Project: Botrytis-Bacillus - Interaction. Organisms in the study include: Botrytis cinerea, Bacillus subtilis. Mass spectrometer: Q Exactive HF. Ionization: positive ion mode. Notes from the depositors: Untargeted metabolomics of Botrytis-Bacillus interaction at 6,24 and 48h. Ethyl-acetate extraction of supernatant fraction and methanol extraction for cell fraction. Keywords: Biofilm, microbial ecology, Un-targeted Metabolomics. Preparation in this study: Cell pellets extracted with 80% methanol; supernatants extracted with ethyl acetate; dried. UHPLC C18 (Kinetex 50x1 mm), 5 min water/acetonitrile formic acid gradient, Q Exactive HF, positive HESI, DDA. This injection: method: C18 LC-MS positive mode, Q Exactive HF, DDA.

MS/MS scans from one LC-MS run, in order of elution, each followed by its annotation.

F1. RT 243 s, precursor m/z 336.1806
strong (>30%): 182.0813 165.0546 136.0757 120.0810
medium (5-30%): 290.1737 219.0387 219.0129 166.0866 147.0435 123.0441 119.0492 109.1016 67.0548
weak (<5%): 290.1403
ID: Level 3: related to FA 10:1 amide of tyrosine, with +O -CH2 (+1.9793 Da). That gives C18H25NO5 ([M+H]+). The scaffold is a hypothesis.
Peak assignments: 67.0548 C5H7+; 119.0492 C8H7O+; 123.0441 C7H7O2+; 136.0757 C8H10NO+; 147.0435 C9H7O2+; 165.0546 C9H9O3+; 182.0813 C9H12NO3+

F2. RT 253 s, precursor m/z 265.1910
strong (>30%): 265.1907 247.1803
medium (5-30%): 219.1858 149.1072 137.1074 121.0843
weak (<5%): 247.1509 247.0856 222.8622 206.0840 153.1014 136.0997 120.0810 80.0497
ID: Ion formula C15H25N2O2+; adduct and structure open. Confidence 1.00.
Peak assignments: 137.1074 C8H13N2+; 149.1072 C9H13N2+; 219.1858 C14H23N2+ (CH2O2 lost); 247.1803 C15H23N2O+ (H2O lost); 265.1907 precursor

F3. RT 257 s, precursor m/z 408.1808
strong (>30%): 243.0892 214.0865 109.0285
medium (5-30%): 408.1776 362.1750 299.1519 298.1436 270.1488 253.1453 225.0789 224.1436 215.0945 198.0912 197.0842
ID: Likely formula C24H25NO5 ([M+H]+, ion C24H26NO5+). Confidence 0.86.
Peak assignments: 109.0285 C6H5O2+; 198.0912 C13H12NO+; 214.0865 C13H12NO2+; 215.0945 C13H13NO2+•; 224.1436 C16H18N+; 225.0789 C14H11NO2+•; 243.0892 C14H13NO3+•; 270.1488 C17H20NO2+; 298.1436 C18H20NO3+; 299.1519 C18H21NO3+•; 362.1750 C23H24NO3+ (CH2O2 lost); 408.1776 precursor

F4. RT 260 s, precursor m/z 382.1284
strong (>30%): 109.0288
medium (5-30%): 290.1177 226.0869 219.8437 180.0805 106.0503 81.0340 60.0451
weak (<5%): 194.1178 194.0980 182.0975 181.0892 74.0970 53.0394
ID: Ion formula C21H20NO6+; adduct and structure open. This ion alone may not settle the call. Confidence 0.94.
Peak assignments: 53.0394 C4H5+; 60.0451 C2H6NO+; 81.0340 C5H5O+; 106.0503 C3H8NO3+; 109.0288 C6H5O2+; 180.0805 C13H10N+; 226.0869 C14H12NO2+; 290.1177 C19H16NO2+ (C2H4O4 lost)

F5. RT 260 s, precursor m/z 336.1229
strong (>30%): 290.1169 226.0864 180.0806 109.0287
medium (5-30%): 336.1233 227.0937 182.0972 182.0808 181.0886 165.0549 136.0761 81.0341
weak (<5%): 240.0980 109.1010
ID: Ion formula C20H18NO4+; adduct and structure open. Confidence 0.99.
Peak assignments: 81.0341 C5H5O+; 109.0287 C6H5O2+; 136.0761 C8H10NO+; 165.0549 C9H9O3+; 180.0806 C13H10N+; 182.0808 C9H12NO3+; 182.0972 C13H12N+; 226.0864 C14H12NO2+; 227.0937 C14H13NO2+•; 336.1233 precursor

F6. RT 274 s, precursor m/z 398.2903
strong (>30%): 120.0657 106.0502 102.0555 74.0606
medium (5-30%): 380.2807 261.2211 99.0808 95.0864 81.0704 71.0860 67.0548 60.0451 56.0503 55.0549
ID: Likely formula C22H39NO5 ([M+H]+, ion C22H40NO5+). Likely class: Carboxylic acids and derivatives. Confidence 0.78.
Peak assignments: 55.0549 C4H7+; 56.0503 C3H6N+; 60.0451 C2H6NO+; 67.0548 C5H7+; 71.0860 C5H11+; 74.0606 C3H8NO+; 81.0704 C6H9+; 95.0864 C7H11+; 99.0808 C6H11O+; 102.0555 C4H8NO2+; 106.0502 C3H8NO3+; 120.0657 C4H10NO3+; 261.2211 C18H29O+; 380.2807 C22H38NO4+ (H2O lost)

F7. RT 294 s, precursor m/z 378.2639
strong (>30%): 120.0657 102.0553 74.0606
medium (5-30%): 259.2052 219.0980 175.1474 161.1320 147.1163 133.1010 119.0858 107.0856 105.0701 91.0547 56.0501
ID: Ion formula C22H36NO4+; adduct and structure open. Likely class: Carboxylic acids and derivatives. Confidence 1.00.
Peak assignments: 56.0501 C3H6N+; 74.0606 C3H8NO+; 91.0547 C7H7+; 102.0553 C4H8NO2+; 105.0701 C8H9+; 107.0856 C8H11+; 119.0858 C9H11+; 120.0657 C4H10NO3+; 133.1010 C10H13+; 147.1163 C11H15+; 161.1320 C12H17+; 259.2052 C18H27O+

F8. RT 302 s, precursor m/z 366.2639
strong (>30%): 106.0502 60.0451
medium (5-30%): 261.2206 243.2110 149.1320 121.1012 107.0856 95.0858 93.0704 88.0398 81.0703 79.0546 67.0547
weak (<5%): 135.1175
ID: Likely formula C21H35NO4 ([M+H]+, ion C21H36NO4+). Likely class: Carboxylic acids and derivatives. Confidence 0.98.
Peak assignments: 60.0451 C2H6NO+; 67.0547 C5H7+; 79.0546 C6H7+; 81.0703 C6H9+; 88.0398 C3H6NO2+; 93.0704 C7H9+; 95.0858 C7H11+; 106.0502 C3H8NO3+; 107.0856 C8H11+; 121.1012 C9H13+; 135.1175 C10H15+; 149.1320 C11H17+; 243.2110 C18H27+

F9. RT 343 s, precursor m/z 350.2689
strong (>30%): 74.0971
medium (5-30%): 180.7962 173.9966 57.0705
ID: Ion formula C21H36NO3+; adduct and structure open. Confidence 0.97.
Peak assignments: 57.0705 C4H9+; 74.0971 C4H12N+

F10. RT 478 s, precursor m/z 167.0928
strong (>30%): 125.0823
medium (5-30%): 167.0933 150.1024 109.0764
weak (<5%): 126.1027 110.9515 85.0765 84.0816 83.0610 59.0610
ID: Likely formula C7H10N4O ([M+H]+, ion C7H11N4O+). Likely class: Organonitrogen compounds. Confidence 0.93.
Structure candidates for C7H10N4O [M+H]+, most likely first: CC(=O)Nc1nc(C)nc(C)n1 (in silico) 6%; CC(=O)Nc1nnc(C)c(C)n1 (in silico) 5%; N-[6-(methylamino)pyrimidin-4-yl]acetamide, CNc1cc(NC(C)=O)ncn1 4%; something else 85%
Peak assignments: 59.0610 C2H7N2+; 109.0764 C6H9N2+ (CH2N2O lost); 125.0823 C5H9N4+ (C2H2O lost); 167.0933 precursor
